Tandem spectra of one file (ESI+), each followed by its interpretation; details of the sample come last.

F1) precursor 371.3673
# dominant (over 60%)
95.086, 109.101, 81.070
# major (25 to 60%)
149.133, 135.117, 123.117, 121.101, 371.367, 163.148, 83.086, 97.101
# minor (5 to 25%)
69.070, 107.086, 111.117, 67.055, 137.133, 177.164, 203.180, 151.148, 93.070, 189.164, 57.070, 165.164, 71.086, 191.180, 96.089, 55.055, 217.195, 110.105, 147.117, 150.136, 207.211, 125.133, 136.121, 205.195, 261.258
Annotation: The ion is C27H47+. Likely class: Steroids and steroid derivatives. tR 8.0 min.
Peak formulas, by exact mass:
- 55.055 C4H7+
- 57.070 C4H9+
- 67.055 C5H7+
- 69.070 C5H9+
- 71.086 C5H11+
- 81.070 C6H9+
- 83.086 C6H11+
- 93.070 C7H9+
- 95.086 C7H11+
- 97.101 C7H13+
- 107.086 C8H11+
- 109.101 C8H13+
- 111.117 C8H15+
- 121.101 C9H13+
- 123.117 C9H15+
- 125.133 C9H17+
- 135.117 C10H15+
- 137.133 C10H17+
- 147.117 C11H15+
- 149.133 C11H17+
- 151.148 C11H19+
- 163.148 C12H19+
- 165.164 C12H21+
- 177.164 C13H21+
- 189.164 C14H21+
- 191.180 C14H23+
- 203.180 C15H23+
- 205.195 C15H25+
- 207.211 C15H27+
- 217.195 C16H25+
- 261.258 C19H33+
- 371.367 C27H47+ precursor

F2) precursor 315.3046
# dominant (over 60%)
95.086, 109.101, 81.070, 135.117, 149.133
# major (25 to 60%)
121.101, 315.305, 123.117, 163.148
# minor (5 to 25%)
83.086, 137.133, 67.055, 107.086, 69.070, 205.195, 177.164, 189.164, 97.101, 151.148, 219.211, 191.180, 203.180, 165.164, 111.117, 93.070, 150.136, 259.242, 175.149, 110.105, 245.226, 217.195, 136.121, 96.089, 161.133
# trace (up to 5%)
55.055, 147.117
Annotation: The ion is C23H39+. tR 8.0 min.
Peak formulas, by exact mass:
- 55.055 C4H7+
- 67.055 C5H7+
- 69.070 C5H9+
- 81.070 C6H9+
- 83.086 C6H11+
- 93.070 C7H9+
- 95.086 C7H11+
- 97.101 C7H13+
- 107.086 C8H11+
- 109.101 C8H13+
- 111.117 C8H15+
- 121.101 C9H13+
- 123.117 C9H15+
- 135.117 C10H15+
- 137.133 C10H17+
- 147.117 C11H15+
- 149.133 C11H17+
- 151.148 C11H19+
- 161.133 C12H17+
- 163.148 C12H19+
- 165.164 C12H21+
- 175.149 C13H19+
- 177.164 C13H21+
- 189.164 C14H21+
- 191.180 C14H23+
- 203.180 C15H23+
- 205.195 C15H25+
- 217.195 C16H25+
- 219.211 C16H27+
- 245.226 C18H29+
- 259.242 C19H31+
- 315.305 C23H39+ precursor

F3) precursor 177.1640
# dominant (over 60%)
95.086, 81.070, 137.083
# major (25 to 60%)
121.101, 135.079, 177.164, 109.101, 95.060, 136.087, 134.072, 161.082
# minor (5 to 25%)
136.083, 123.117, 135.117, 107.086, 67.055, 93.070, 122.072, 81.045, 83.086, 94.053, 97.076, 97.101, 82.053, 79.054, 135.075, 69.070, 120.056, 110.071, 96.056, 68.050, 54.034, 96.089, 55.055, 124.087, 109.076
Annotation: The ion is C13H21+. tR 8.0 min.
Peak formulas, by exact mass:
- 55.055 C4H7+
- 67.055 C5H7+
- 69.070 C5H9+
- 79.054 C6H7+
- 81.070 C6H9+
- 83.086 C6H11+
- 93.070 C7H9+
- 95.086 C7H11+
- 97.101 C7H13+
- 107.086 C8H11+
- 109.101 C8H13+
- 121.101 C9H13+
- 123.117 C9H15+
- 135.117 C10H15+
- 177.164 C13H21+ precursor

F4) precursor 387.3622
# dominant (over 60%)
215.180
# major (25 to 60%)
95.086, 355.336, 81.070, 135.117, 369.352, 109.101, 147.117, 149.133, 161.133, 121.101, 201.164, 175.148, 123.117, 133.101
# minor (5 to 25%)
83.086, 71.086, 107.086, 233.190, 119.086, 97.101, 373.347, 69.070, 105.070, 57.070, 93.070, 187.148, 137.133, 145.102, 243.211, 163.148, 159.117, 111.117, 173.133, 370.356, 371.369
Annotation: Ion C27H47O+, likely [M+H]+ of C27H46O; structure open. tR 8.0 min.
Ranked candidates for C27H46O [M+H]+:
- 0.30 Cholestan-3-One, CC(C)CCCC(C)C1CCC2C3CCC4CC(=O)CCC4(C)C3CCC12C
- 0.05 CC(C)CCCC(C)C1CCC2C3CCC4CC(O)CCC45CC35CCC12C
- 0.65 none of these
Peak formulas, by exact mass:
- 57.070 C4H9+
- 69.070 C5H9+
- 71.086 C5H11+
- 81.070 C6H9+
- 83.086 C6H11+
- 93.070 C7H9+
- 95.086 C7H11+
- 97.101 C7H13+
- 105.070 C8H9+
- 107.086 C8H11+
- 109.101 C8H13+
- 111.117 C8H15+
- 119.086 C9H11+
- 121.101 C9H13+
- 123.117 C9H15+
- 133.101 C10H13+
- 135.117 C10H15+
- 137.133 C10H17+
- 145.102 C11H13+
- 147.117 C11H15+
- 149.133 C11H17+
- 159.117 C12H15+
- 161.133 C12H17+
- 163.148 C12H19+
- 173.133 C13H17+
- 175.148 C13H19+
- 187.148 C14H19+
- 201.164 C15H21+
- 215.180 C16H23+
- 233.190 C16H25O+
- 243.211 C18H27+
- 355.336 C26H43+
- 369.352 C27H45+
- 373.347 C26H45O+

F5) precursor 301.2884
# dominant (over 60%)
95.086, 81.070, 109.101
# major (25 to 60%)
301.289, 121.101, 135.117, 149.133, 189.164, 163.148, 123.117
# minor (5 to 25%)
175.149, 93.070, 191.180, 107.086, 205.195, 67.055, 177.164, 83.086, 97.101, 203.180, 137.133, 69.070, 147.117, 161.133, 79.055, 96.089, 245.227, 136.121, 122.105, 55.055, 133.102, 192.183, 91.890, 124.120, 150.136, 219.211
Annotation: The ion is C22H37+. tR 8.0 min.
Peak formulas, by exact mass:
- 55.055 C4H7+
- 67.055 C5H7+
- 69.070 C5H9+
- 79.055 C6H7+
- 81.070 C6H9+
- 83.086 C6H11+
- 93.070 C7H9+
- 95.086 C7H11+
- 97.101 C7H13+
- 107.086 C8H11+
- 109.101 C8H13+
- 121.101 C9H13+
- 123.117 C9H15+
- 133.102 C10H13+
- 135.117 C10H15+
- 137.133 C10H17+
- 147.117 C11H15+
- 149.133 C11H17+
- 161.133 C12H17+
- 163.148 C12H19+
- 175.149 C13H19+
- 177.164 C13H21+
- 189.164 C14H21+
- 191.180 C14H23+
- 203.180 C15H23+
- 205.195 C15H25+
- 219.211 C16H27+
- 245.227 C18H29+
- 301.289 C22H37+ precursor

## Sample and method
Organism: Homo sapiens
Instrument: Q Exactive
Preparation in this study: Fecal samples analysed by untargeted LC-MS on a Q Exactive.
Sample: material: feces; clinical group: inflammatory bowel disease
Study: IBD Stool Samples Metabolomics
